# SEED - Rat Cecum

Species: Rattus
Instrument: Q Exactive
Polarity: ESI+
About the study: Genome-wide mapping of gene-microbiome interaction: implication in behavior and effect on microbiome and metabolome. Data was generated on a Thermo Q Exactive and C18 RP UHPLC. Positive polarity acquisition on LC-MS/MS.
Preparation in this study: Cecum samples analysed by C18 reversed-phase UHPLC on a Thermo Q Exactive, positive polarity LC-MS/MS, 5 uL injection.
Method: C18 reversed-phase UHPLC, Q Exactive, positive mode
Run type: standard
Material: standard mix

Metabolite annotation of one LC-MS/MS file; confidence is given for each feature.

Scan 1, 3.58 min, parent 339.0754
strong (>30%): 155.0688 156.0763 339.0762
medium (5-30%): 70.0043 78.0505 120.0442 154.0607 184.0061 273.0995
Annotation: Ion C13H15N4O5S+, likely [M+H]+ of C13H14N4O5S; structure open. Likely class: Benzene and substituted derivatives.
Ranked candidates for C13H14N4O5S [M+H]+: COc1cc(NS(=O)(=O)c2ccc(NC=O)cc2)nc(OC)n1: 0.48 | COc1cc(OC)nc(NS(=O)(=O)c2ccc(NC=O)cc2)n1 (in silico): 0.07 | other: 0.45
Peaks: 339.0762 = C13H15N4O5S+ (precursor) | 184.0061 = C7H6NO3S+ | 156.0763 = C6H10N3O2+ | 155.0688 = C6H9N3O2+• | 154.0607 = C6H8N3O2+ | 120.0442 = C7H6NO+

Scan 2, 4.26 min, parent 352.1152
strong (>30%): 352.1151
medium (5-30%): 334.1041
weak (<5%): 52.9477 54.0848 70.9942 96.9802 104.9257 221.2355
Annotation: Ion C18H19NNaO5+, likely [M+Na]+ of C18H19NO5; structure open. Another ion of the same compound would help confirm this.
Peaks: 352.1151 = C18H19NNaO5+ (precursor) | 334.1041 = C18H17NNaO4+ (loss of H2O)

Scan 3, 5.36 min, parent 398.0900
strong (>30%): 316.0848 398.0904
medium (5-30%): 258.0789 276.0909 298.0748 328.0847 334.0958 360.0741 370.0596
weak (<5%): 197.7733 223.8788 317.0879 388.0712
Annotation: The ion is best explained as C17H20NO8S+.
Peaks: 398.0904 = C17H20NO8S+ (precursor) | 370.0596 = C15H16NO8S+ (loss of C2H4) | 360.0741 = C14H18NO8S+ (loss of C3H2) | 328.0847 = C14H18NO6S+ (loss of C3H2O2) | 316.0848 = C13H18NO6S+ (loss of C4H2O2) | 298.0748 = C13H16NO5S+ | 258.0789 = C11H16NO4S+

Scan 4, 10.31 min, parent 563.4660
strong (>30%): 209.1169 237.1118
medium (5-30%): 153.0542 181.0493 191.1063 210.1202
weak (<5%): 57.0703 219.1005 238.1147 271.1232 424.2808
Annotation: Ion C35H63O5+, likely [M+H]+ of C35H62O5; structure open.
Peaks: 237.1118 = C13H17O4+ | 209.1169 = C12H17O3+ | 191.1063 = C12H15O2+ | 181.0493 = C9H9O4+ | 153.0542 = C8H9O3+
